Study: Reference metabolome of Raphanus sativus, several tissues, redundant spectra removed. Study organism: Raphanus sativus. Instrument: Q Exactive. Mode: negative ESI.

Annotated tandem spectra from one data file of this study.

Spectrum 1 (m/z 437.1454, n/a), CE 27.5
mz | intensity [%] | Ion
133.014 | 100 | C4H5O5-
213.092 | 47 | C14H13O2-
115.004 | 41 | C4H3O4-
289.108 | 37 | C16H17O5-
71.014 | 21 | C3H3O2-
61.988 | 18 | 
321.134 | 17 | C17H21O6-
183.045 | 13 | C12H7O2-
59.014 | 10 | C2H3O2-
257.082 | 4 | C15H13O4-
290.112 | 3 | 
96.960 | 3 | 
214.096 | 3 | 
72.993 | 3 | 
197.061 | 2 | 
134.018 | 2 | 
245.118 | 2 | 
101.024 | 2 | 
Assignment: The ion is C21H25O10-. Confidence 0.93.

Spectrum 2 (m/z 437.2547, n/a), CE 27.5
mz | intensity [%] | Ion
277.217 | 100 | C18H29O2-
71.014 | 25 | C3H3O2-
129.020 | 21 | C5H5O4-
141.020 | 11 | C6H5O4-
278.221 | 9 | 
159.029 | 5 | C6H7O5-
97.030 | 5 | C5H5O2-
69.035 | 5 | C4H5O-
85.030 | 5 | C4H5O2-
59.014 | 4 | C2H3O2-
177.040 | 4 | C6H9O6-
99.009 | 4 | C4H3O3-
111.009 | 4 | 
83.014 | 3 | 
95.014 | 3 | 
57.035 | 3 | 
75.009 | 3 | 
345.245 | 2 | 
78.959 | 2 | 
419.242 | 2 | 
113.025 | 2 | 
Assignment: Ion formula probably C24H37O7-. Confidence 0.85.

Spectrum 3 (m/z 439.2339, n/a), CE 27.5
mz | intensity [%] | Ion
59.014 | 100 | C2H3O2-
71.014 | 17 | C3H3O2-
397.223 | 10 | 
101.024 | 8 | C4H5O3-
85.030 | 7 | C4H5O2-
113.025 | 5 | C5H5O3-
73.030 | 5 | C3H5O2-
89.024 | 4 | C3H5O3-
161.046 | 3 | 
83.050 | 2 | 
Assignment: C23H35O8-; most likely C23H36O8 as [M-H]-. No structure assigned. Class: Prenol lipids. Confidence 0.97.

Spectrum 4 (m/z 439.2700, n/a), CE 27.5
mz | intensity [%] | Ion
277.217 | 100 | C18H29O2-
59.014 | 29 | C2H3O2-
71.014 | 24 | C3H3O2-
291.232 | 22 | 
113.024 | 18 | C5H5O3-
331.229 | 13 | C21H31O3-
278.221 | 11 | 
101.024 | 10 | C4H5O3-
319.228 | 10 | C20H31O3-
89.024 | 8 | C3H5O3-
73.029 | 8 | C3H5O2-
85.029 | 7 | C4H5O2-
273.222 | 7 | 
75.009 | 6 | C2H3O3-
95.014 | 5 | C5H3O2-
271.227 | 5 | 
349.237 | 4 | 
58.006 | 3 | 
56.005 | 3 | 
104.143 | 3 | 
422.317 | 3 | 
70.985 | 3 | 
84.022 | 2 | 
Assignment: C24H39O7-; most likely C24H40O7 as [M-H]-. No structure assigned. Confidence 0.98.

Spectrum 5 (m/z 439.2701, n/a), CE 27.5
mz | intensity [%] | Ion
277.217 | 100 | C18H29O2-
71.014 | 23 | C3H3O2-
278.221 | 15 | 
59.014 | 14 | C2H3O2-
319.228 | 13 | 
331.227 | 9 | 
113.025 | 6 | C5H5O3-
89.024 | 6 | C3H5O3-
85.029 | 5 | C4H5O2-
75.009 | 5 | C2H3O3-
379.106 | 5 | 
101.025 | 5 | C4H5O3-
81.072 | 4 | C6H9-
Assignment: C24H39O7-; most likely C24H40O7 as [M-H]-. No structure assigned. Confidence 0.97.
